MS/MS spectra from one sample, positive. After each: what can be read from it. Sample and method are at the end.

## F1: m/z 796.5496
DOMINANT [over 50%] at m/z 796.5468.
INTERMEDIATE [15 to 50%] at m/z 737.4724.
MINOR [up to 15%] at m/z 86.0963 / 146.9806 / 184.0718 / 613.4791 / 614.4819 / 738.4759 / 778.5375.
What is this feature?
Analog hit: PC 34:1 | [M+Na]+ | delta +13.9793 | +O -H2. Ion C42H80NNaO9P+, neutral C42H80NO9P. Suggests CH2 oxidized to a carbonyl.

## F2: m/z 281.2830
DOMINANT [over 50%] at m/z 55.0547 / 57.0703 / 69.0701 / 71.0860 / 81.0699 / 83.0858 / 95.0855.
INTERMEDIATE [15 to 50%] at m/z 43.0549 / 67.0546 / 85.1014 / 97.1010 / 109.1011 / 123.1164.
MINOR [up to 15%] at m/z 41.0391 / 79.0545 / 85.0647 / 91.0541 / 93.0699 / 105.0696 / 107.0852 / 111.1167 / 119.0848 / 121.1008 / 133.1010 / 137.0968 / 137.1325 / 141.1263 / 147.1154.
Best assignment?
Ion formula C19H37O+; adduct and structure open. Estimated probability 1.00.

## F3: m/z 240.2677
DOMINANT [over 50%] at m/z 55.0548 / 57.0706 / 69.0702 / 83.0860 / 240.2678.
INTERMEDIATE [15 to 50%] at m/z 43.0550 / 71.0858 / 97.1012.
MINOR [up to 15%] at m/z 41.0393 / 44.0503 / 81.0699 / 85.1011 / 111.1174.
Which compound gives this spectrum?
C16H34N+; most likely C16H33N as [M+H]+. No structure assigned. Estimated probability 0.90.
Structure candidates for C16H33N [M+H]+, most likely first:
  2-decyl-6-methylpiperidine, CCCCCCCCCCC1CCCC(C)N1, p=36%
  hexadec-7-en-1-amine, CCCCCCCCC=CCCCCCCN, p=9%
  something else, p=55%

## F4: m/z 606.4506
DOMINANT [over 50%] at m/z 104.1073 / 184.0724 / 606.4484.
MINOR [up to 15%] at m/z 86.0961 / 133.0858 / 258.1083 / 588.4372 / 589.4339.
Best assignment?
Fragments are those of a lysophosphatidylcholine. Mass fits LPC 24:1, C32H64NO7P, as [M+H]+. Double-bond position and branching are not determined.

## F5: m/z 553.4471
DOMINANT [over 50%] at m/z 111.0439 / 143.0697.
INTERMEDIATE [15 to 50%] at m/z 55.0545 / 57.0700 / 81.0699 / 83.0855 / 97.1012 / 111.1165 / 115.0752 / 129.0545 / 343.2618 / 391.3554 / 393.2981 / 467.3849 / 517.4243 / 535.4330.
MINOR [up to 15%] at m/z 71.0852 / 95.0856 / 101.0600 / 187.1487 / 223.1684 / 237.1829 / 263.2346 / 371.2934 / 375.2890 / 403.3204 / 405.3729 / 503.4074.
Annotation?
Formula C33H60O6 ([M+H]+), rings plus double bonds: 4. No structure assigned.

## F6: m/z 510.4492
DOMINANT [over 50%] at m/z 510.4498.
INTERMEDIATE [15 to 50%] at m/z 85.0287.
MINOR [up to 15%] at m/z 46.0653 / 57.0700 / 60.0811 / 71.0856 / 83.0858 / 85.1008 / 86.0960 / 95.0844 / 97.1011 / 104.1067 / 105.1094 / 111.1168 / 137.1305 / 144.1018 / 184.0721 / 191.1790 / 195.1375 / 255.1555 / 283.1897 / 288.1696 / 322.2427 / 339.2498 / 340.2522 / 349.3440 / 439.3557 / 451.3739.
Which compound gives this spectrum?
Fragments are those of a acylcarnitine. Mass fits CAR 24:1, C31H59NO4, as [M+H]+.

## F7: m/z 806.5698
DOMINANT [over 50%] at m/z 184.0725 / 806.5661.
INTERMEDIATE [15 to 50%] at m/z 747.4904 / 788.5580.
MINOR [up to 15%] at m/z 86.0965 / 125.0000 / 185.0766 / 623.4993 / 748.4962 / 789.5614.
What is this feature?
[M+H]+ of PC 38:6, C46H80NO8P. Estimated probability 0.94.

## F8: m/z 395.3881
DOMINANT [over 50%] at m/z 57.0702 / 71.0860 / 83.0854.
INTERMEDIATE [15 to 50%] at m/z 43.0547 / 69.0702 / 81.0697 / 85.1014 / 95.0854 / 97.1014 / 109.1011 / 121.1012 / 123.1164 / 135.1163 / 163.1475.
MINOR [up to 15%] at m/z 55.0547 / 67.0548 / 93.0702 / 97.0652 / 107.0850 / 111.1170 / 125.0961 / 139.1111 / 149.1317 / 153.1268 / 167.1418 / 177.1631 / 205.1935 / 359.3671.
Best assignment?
Ion formula C26H51O2+; adduct and structure open. Estimated probability 0.99.

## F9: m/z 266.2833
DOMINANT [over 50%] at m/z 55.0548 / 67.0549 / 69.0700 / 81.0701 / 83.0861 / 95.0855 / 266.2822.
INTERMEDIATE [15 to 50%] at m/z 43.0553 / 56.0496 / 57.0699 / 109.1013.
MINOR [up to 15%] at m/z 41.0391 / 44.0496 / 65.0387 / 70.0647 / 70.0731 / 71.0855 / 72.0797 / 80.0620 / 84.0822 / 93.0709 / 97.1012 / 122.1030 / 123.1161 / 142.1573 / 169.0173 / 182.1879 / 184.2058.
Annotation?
Ion formula C18H36N+; adduct and structure open. Estimated probability 1.00.

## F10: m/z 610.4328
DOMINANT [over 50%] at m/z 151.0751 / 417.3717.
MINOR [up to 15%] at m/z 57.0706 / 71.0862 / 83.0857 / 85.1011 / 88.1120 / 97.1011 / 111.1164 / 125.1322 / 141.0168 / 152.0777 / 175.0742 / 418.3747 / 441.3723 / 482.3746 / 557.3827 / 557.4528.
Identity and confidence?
C34H60NO8+; most likely C34H56O8 as [M+NH4]+. No structure assigned. Estimated probability 0.98.
Structure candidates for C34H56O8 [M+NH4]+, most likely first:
  Cc1c(OC2OC(C(=O)O)C(O)C(O)C2O)cc2c(c1C)OC(C)(CCCC(C)CCCC(C)CCCC(C)C)CC2 (in silico), p=18%
  Cc1cc(OC2OC(C(=O)O)C(O)C(O)C2O)c(C)c2c1OC(C)(CCCC(C)CCCC(C)CCCC(C)C)CC2 (in silico), p=3%
  something else, p=79%

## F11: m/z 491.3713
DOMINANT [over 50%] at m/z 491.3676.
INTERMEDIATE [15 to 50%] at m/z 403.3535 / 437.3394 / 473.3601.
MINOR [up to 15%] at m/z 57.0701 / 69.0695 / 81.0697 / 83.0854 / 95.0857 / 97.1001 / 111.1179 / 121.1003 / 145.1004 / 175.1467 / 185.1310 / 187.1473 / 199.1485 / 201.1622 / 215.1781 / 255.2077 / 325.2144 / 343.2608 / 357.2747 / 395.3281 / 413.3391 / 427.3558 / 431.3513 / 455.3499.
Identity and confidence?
Level 4: C30H51O5+.

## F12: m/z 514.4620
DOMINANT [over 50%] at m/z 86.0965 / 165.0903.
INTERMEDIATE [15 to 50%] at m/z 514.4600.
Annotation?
Ion formula C34H60NO2+; adduct and structure open. Estimated probability 0.99.

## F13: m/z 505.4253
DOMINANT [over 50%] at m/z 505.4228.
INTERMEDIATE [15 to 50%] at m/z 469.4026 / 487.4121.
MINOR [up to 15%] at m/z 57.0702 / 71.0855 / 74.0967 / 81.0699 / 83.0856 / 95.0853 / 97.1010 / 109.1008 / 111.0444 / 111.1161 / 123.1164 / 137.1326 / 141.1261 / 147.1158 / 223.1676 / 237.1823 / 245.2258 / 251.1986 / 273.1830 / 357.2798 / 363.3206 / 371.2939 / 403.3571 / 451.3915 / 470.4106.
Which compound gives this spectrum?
Ion formula probably C32H57O4+. Estimated probability 0.52.

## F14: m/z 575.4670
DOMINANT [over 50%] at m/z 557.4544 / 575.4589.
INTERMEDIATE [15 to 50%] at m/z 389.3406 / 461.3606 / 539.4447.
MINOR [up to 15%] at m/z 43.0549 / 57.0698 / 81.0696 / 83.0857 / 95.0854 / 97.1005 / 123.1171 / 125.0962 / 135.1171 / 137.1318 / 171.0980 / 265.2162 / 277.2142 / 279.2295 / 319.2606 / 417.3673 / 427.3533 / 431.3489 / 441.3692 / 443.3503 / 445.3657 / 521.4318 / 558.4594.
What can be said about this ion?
No confident match or formula.

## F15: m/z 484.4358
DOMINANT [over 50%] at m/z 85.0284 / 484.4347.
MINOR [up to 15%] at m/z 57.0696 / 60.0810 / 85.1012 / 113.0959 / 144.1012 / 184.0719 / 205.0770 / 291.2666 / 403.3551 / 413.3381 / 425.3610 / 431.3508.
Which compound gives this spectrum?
Lipid: CAR 22:0 (C29H57NO4, [M+H]+).

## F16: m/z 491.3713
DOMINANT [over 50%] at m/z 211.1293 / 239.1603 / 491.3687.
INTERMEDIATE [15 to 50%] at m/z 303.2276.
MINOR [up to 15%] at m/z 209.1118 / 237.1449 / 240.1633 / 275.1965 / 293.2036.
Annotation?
Not annotated.

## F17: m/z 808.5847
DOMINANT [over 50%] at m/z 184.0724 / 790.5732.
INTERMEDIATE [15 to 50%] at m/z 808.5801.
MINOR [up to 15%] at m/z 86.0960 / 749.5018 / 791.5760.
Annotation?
C46H83NO8P+; most likely C46H82NO8P as [M+H]+. No structure assigned. Class: Glycerophospholipids. Estimated probability 0.93.

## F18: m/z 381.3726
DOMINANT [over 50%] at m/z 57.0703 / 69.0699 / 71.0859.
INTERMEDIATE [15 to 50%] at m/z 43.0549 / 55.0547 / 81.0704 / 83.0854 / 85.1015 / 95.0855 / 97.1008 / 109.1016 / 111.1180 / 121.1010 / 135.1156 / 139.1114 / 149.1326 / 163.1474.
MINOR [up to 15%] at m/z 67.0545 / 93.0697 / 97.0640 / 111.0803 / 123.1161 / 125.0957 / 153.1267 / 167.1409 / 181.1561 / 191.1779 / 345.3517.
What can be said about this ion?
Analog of FA 22:1; mass difference +42.0470, +C3H6. So [M+H]+ of C25H48O2. Probably C3H6 more (longer chain); the site is not known. The formula is firmer than the structure.

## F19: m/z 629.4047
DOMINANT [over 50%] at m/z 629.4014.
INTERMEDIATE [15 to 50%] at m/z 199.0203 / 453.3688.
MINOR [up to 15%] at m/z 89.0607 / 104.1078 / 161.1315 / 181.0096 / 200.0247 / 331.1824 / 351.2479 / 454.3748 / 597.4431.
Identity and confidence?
C35H58NaO8+; most likely C35H58O8 as [M+Na]+. No structure assigned. Estimated probability 0.92.
Structure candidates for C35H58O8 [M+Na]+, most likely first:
  Cc1c(C)c2c(c(C)c1OC1OC(C(=O)O)C(O)C(O)C1O)CCC(C)(CCCC(C)CCCC(C)CCCC(C)C)O2 (in silico), p=14%
  something else, p=86%

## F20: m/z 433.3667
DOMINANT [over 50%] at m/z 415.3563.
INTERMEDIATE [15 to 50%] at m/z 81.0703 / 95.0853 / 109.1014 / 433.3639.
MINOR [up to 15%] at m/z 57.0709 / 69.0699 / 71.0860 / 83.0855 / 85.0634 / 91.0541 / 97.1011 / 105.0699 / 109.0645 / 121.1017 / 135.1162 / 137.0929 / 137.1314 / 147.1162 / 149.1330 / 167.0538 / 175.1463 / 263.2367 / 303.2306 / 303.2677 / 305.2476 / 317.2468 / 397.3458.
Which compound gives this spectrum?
Ion formula probably C28H49O3+. Estimated probability 0.89.
Structure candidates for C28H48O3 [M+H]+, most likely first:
  C=C(C)C(C)CCC(C)C1CCC2C3CC(O)C4(O)CC(O)CCC4(C)C3CCC12C, p=23%
  C=C(CCC(C)C1CCC2C3CC(O)C4(O)CC(O)CCC4(C)C3CCC12C)C(C)C, p=6%
  something else, p=71%

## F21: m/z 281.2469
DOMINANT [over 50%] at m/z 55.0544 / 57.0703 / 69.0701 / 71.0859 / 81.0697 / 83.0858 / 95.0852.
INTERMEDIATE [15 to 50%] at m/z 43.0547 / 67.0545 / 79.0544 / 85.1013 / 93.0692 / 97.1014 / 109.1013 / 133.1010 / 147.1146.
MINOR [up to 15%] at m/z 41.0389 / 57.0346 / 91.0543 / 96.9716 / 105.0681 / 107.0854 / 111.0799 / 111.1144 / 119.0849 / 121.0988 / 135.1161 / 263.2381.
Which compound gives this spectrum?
C18H36O4, seen as [M+H-2H2O]+. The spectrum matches 9,10-Dihydroxystearic acid, C(CCCC)CCCC(O)C(O)CCCCCCCC(=O)O (MSI level 2). Shorthand FA 18:0;O2. Chain isomers are possible.

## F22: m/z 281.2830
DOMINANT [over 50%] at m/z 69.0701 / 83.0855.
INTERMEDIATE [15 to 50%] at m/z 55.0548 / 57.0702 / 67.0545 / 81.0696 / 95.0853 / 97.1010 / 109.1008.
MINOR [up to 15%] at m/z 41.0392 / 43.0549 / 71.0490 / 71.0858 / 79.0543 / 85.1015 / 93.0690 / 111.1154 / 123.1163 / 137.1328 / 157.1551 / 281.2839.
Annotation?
Ion formula C19H37O+; adduct and structure open. Estimated probability 1.00.

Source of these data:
Source: Homo sapiens
MS platform: 6545 Q-TOF LC/MS
Title: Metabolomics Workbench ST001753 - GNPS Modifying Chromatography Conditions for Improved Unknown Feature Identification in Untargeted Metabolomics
